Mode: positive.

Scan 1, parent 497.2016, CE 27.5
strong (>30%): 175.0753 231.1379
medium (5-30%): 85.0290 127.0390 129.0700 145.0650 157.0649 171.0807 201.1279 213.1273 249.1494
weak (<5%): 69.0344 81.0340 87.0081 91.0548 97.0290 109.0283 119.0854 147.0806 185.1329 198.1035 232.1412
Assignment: Composition C24H33O11+; not identified further.
Peaks: 249.1494: C15H21O3+ | 231.1379: C15H19O2+ | 213.1273: C15H17O+ | 201.1279: C14H17O+ | 175.0753: C11H11O2+ | 171.0807: C12H11O+ | 157.0649: C11H9O+ | 147.0806: C10H11O+ | 145.0650: C10H9O+ | 129.0700: C10H9+ | 127.0390: C6H7O3+ | 85.0290: C4H5O2+ | 81.0340: C5H5O+

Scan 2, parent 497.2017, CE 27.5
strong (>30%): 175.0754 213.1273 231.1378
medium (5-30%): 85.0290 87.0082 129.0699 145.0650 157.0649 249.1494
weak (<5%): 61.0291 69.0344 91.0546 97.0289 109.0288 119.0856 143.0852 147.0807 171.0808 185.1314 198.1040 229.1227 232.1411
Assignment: Composition C24H33O11+; not identified further.
Peaks: 249.1494: C15H21O3+ | 231.1378: C15H19O2+ | 213.1273: C15H17O+ | 175.0754: C11H11O2+ | 157.0649: C11H9O+ | 147.0807: C10H11O+ | 145.0650: C10H9O+ | 143.0852: C11H11+ | 129.0699: C10H9+ | 109.0288: C6H5O2+ | 87.0082: C3H3O3+ | 85.0290: C4H5O2+ | 69.0344: C4H5O+

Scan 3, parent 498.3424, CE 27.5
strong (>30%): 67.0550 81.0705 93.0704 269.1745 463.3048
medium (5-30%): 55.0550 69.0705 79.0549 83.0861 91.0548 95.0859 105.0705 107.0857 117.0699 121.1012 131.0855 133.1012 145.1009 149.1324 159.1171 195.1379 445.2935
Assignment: Ion C27H48NO7+, likely [M+NH4]+ of C27H44O7; structure open.
Peaks: 463.3048: C27H43O6+ (loss of H2O + NH3) | 269.1745: C15H25O4+ | 195.1379: C12H19O2+ | 159.1171: C12H15+ | 149.1324: C11H17+ | 145.1009: C11H13+ | 133.1012: C10H13+ | 131.0855: C10H11+ | 121.1012: C9H13+ | 117.0699: C9H9+ | 107.0857: C8H11+ | 105.0705: C8H9+ | 95.0859: C7H11+ | 93.0704: C7H9+ | 91.0548: C7H7+ | 83.0861: C6H11+ | 81.0705: C6H9+ | 79.0549: C6H7+ | 69.0705: C5H9+ | 67.0550: C5H7+ | 55.0550: C4H7+

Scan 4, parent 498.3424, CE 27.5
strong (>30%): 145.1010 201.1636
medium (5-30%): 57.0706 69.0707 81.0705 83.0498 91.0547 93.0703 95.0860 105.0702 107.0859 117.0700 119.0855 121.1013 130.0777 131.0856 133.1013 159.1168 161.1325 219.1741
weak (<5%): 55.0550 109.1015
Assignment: Ion C27H48NO7+, likely [M+NH4]+ of C27H44O7; structure open.
Peaks: 219.1741: C15H23O+ | 201.1636: C15H21+ | 161.1325: C12H17+ | 159.1168: C12H15+ | 145.1010: C11H13+ | 133.1013: C10H13+ | 131.0856: C10H11+ | 121.1013: C9H13+ | 119.0855: C9H11+ | 117.0700: C9H9+ | 109.1015: C8H13+ | 107.0859: C8H11+ | 105.0702: C8H9+ | 95.0860: C7H11+ | 93.0703: C7H9+ | 91.0547: C7H7+ | 83.0498: C5H7O+ | 81.0705: C6H9+ | 69.0707: C5H9+ | 57.0706: C4H9+ | 55.0550: C4H7+

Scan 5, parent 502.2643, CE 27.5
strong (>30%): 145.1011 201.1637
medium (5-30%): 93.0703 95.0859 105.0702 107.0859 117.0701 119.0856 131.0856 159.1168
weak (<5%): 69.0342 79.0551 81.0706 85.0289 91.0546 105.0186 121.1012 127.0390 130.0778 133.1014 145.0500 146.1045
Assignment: Ion C24H40NO10+, likely [M+NH4]+ of C24H36O10; structure open.
Peaks: 201.1637: C15H21+ | 159.1168: C12H15+ | 145.1011: C11H13+ | 131.0856: C10H11+ | 121.1012: C9H13+ | 119.0856: C9H11+ | 117.0701: C9H9+ | 107.0859: C8H11+ | 105.0702: C8H9+ | 95.0859: C7H11+ | 93.0703: C7H9+ | 91.0546: C7H7+ | 85.0289: C4H5O2+

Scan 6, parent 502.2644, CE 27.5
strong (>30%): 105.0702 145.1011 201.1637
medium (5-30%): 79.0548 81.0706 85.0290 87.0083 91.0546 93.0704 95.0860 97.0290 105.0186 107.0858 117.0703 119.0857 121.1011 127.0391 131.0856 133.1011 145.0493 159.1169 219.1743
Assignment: Ion C24H40NO10+, likely [M+NH4]+ of C24H36O10; structure open. Likely class: Prenol lipids.
Peaks: 219.1743: C15H23O+ | 201.1637: C15H21+ | 159.1169: C12H15+ | 145.1011: C11H13+ | 145.0493: C6H9O4+ | 133.1011: C10H13+ | 131.0856: C10H11+ | 127.0391: C6H7O3+ | 121.1011: C9H13+ | 119.0857: C9H11+ | 117.0703: C9H9+ | 107.0858: C8H11+ | 105.0702: C8H9+ | 105.0186: C3H5O4+ | 97.0290: C5H5O2+ | 95.0860: C7H11+ | 93.0704: C7H9+ | 91.0546: C7H7+ | 87.0083: C3H3O3+ | 85.0290: C4H5O2+ | 81.0706: C6H9+ | 79.0548: C6H7+

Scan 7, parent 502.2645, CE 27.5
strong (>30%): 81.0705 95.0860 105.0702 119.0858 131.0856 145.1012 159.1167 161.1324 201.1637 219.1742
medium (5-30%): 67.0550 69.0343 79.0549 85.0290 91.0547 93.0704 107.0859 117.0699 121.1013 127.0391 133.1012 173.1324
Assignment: Ion C24H40NO10+, likely [M+NH4]+ of C24H36O10; structure open.
Peaks: 219.1742: C15H23O+ | 201.1637: C15H21+ | 173.1324: C13H17+ | 161.1324: C12H17+ | 159.1167: C12H15+ | 145.1012: C11H13+ | 133.1012: C10H13+ | 131.0856: C10H11+ | 127.0391: C6H7O3+ | 121.1013: C9H13+ | 119.0858: C9H11+ | 117.0699: C9H9+ | 107.0859: C8H11+ | 105.0702: C8H9+ | 95.0860: C7H11+ | 93.0704: C7H9+ | 91.0547: C7H7+ | 85.0290: C4H5O2+ | 81.0705: C6H9+ | 79.0549: C6H7+ | 69.0343: C4H5O+ | 67.0550: C5H7+

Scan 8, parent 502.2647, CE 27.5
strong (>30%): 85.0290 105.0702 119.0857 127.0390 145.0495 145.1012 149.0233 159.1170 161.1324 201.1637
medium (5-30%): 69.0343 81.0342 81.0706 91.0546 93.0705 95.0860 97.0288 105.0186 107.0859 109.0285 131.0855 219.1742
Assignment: Ion C24H40NO10+, likely [M+NH4]+ of C24H36O10; structure open. Likely class: Prenol lipids.
Peaks: 219.1742: C15H23O+ | 201.1637: C15H21+ | 161.1324: C12H17+ | 159.1170: C12H15+ | 149.0233: C8H5O3+ | 145.1012: C11H13+ | 145.0495: C6H9O4+ | 131.0855: C10H11+ | 127.0390: C6H7O3+ | 119.0857: C9H11+ | 109.0285: C6H5O2+ | 107.0859: C8H11+ | 105.0702: C8H9+ | 105.0186: C3H5O4+ | 97.0288: C5H5O2+ | 95.0860: C7H11+ | 93.0705: C7H9+ | 91.0546: C7H7+ | 85.0290: C4H5O2+ | 81.0706: C6H9+ | 81.0342: C5H5O+ | 69.0343: C4H5O+

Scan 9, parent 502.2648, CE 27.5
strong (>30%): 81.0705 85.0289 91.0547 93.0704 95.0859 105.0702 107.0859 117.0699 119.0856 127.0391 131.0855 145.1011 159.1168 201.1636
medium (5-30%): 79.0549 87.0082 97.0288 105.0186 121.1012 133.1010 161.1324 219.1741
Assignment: Ion C24H40NO10+, likely [M+NH4]+ of C24H36O10; structure open.
Peaks: 219.1741: C15H23O+ | 201.1636: C15H21+ | 161.1324: C12H17+ | 159.1168: C12H15+ | 145.1011: C11H13+ | 133.1010: C10H13+ | 131.0855: C10H11+ | 127.0391: C6H7O3+ | 121.1012: C9H13+ | 119.0856: C9H11+ | 117.0699: C9H9+ | 107.0859: C8H11+ | 105.0702: C8H9+ | 105.0186: C3H5O4+ | 97.0288: C5H5O2+ | 95.0859: C7H11+ | 93.0704: C7H9+ | 91.0547: C7H7+ | 87.0082: C3H3O3+ | 85.0289: C4H5O2+ | 81.0705: C6H9+ | 79.0549: C6H7+

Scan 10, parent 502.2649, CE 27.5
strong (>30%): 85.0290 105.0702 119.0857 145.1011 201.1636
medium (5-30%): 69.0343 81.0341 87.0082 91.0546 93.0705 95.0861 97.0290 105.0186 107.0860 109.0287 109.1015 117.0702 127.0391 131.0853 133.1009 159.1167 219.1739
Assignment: Ion C24H40NO10+, likely [M+NH4]+ of C24H36O10; structure open.
Peaks: 219.1739: C15H23O+ | 201.1636: C15H21+ | 159.1167: C12H15+ | 145.1011: C11H13+ | 133.1009: C10H13+ | 131.0853: C10H11+ | 127.0391: C6H7O3+ | 119.0857: C9H11+ | 117.0702: C9H9+ | 109.1015: C8H13+ | 109.0287: C6H5O2+ | 107.0860: C8H11+ | 105.0702: C8H9+ | 105.0186: C3H5O4+ | 97.0290: C5H5O2+ | 95.0861: C7H11+ | 93.0705: C7H9+ | 91.0546: C7H7+ | 87.0082: C3H3O3+ | 85.0290: C4H5O2+ | 81.0341: C5H5O+ | 69.0343: C4H5O+

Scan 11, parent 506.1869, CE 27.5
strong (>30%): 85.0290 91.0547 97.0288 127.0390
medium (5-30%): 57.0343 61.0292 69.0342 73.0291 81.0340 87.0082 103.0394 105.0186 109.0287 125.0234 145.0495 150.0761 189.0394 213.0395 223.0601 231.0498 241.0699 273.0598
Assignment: Ion C21H32NO13+, likely [M+NH4]+ of C21H28O13; structure open.
Peaks: 231.0498: C9H11O7+ | 223.0601: C11H11O5+ | 213.0395: C9H9O6+ | 189.0394: C7H9O6+ | 150.0761: C5H12NO4+ | 145.0495: C6H9O4+ | 127.0390: C6H7O3+ | 125.0234: C6H5O3+ | 109.0287: C6H5O2+ | 105.0186: C3H5O4+ | 103.0394: C4H7O3+ | 97.0288: C5H5O2+ | 91.0547: C7H7+ | 87.0082: C3H3O3+ | 85.0290: C4H5O2+ | 81.0340: C5H5O+ | 73.0291: C3H5O2+ | 69.0342: C4H5O+ | 61.0292: C2H5O2+ | 57.0343: C3H5O+

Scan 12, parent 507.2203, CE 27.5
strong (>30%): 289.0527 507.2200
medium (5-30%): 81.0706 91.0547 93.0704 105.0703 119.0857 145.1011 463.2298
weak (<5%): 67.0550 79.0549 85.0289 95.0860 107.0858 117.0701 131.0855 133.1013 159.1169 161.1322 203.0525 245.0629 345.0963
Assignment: Ion C24H36NaO10+, likely [M+Na]+ of C24H36O10; structure open. Likely class: Prenol lipids.
Peaks: 507.2200: C24H36NaO10+ (precursor) | 463.2298: C23H36NaO8+ (loss of CO2) | 289.0527: C9H14NaO9+ | 245.0629: C8H14NaO7+ | 161.1322: C12H17+ | 159.1169: C12H15+ | 145.1011: C11H13+ | 133.1013: C10H13+ | 131.0855: C10H11+ | 119.0857: C9H11+ | 117.0701: C9H9+ | 107.0858: C8H11+ | 105.0703: C8H9+ | 95.0860: C7H11+ | 93.0704: C7H9+ | 91.0547: C7H7+ | 81.0706: C6H9+ | 79.0549: C6H7+ | 67.0550: C5H7+
